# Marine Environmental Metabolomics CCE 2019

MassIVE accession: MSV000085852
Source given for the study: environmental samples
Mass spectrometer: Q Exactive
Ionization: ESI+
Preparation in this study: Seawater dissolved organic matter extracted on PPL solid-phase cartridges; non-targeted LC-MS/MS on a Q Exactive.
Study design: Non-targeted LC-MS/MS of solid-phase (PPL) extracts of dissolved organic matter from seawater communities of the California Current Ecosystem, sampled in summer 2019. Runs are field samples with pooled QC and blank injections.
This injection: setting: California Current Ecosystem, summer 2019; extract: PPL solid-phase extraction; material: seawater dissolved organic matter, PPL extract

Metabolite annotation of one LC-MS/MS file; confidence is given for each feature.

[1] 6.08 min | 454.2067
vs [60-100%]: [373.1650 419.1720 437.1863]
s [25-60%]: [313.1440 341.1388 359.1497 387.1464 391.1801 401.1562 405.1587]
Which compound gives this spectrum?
Likely formula C22H28O9 ([M+NH4]+, ion C22H32NO9+). Confidence 0.98.
Fragment ions: 313.1440 C19H21O4+; 341.1388 C20H21O5+; 359.1497 C20H23O6+ (loss of C2H9NO3); 373.1650 C21H25O6+ (loss of CH7NO3); 387.1464 C21H23O7+ (loss of CH9NO2); 419.1720 C22H27O8+ (loss of H2O + NH3)

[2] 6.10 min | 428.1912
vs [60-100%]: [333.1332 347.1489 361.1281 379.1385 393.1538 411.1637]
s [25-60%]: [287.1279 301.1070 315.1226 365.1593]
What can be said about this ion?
Likely formula C20H26O9 ([M+NH4]+, ion C20H30NO9+). Confidence 0.96.
Fragment ions: 287.1279 C17H19O4+; 301.1070 C17H17O5+; 315.1226 C18H19O5+; 333.1332 C18H21O6+ (loss of C2H9NO3); 347.1489 C19H23O6+ (loss of CH7NO3); 361.1281 C19H21O7+ (loss of CH9NO2); 365.1593 C19H25O7+ (loss of CH5NO2); 379.1385 C19H23O8+ (loss of CH7NO); 393.1538 C20H25O8+ (loss of H2O + NH3)

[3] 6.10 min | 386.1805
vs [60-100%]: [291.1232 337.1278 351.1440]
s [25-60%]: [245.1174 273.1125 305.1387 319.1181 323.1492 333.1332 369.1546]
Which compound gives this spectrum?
Likely formula C18H24O8 ([M+NH4]+, ion C18H28NO8+). Confidence 0.98.
Fragment ions: 245.1174 C15H17O3+; 273.1125 C16H17O4+; 291.1232 C16H19O5+ (loss of C2H9NO3); 305.1387 C17H21O5+ (loss of CH7NO3); 319.1181 C17H19O6+ (loss of CH9NO2); 323.1492 C17H23O6+ (loss of CH5NO2); 333.1332 C18H21O6+ (loss of 2 H2O + NH3); 337.1278 C17H21O7+ (loss of CH7NO); 351.1440 C18H23O7+ (loss of H2O + NH3); 369.1546 C18H25O8+ (loss of NH3)

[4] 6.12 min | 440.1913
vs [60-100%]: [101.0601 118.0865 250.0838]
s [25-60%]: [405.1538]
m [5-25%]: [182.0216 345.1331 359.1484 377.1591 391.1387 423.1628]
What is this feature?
Composition C21H30NO9+; not identified further. Confidence 0.97.
Fragment ions: 101.0601 C5H9O2+; 182.0216 C8H6O5+•; 250.0838 C13H14O5+•; 345.1331 C19H21O6+ (loss of C2H9NO3); 359.1484 C20H23O6+ (loss of CH7NO3); 377.1591 C20H25O7+ (loss of CH5NO2); 391.1387 C20H23O8+ (loss of CH7NO); 405.1538 C21H25O8+ (loss of H2O + NH3)

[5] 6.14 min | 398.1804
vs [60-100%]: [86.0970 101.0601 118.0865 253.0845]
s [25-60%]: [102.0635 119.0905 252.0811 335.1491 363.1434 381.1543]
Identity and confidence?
Composition C19H28NO8+; not identified further. Confidence 0.99.
Fragment ions: 101.0601 C5H9O2+; 335.1491 C18H23O6+ (loss of CH5NO2); 363.1434 C19H23O7+ (loss of H2O + NH3); 381.1543 C19H25O8+ (loss of NH3)
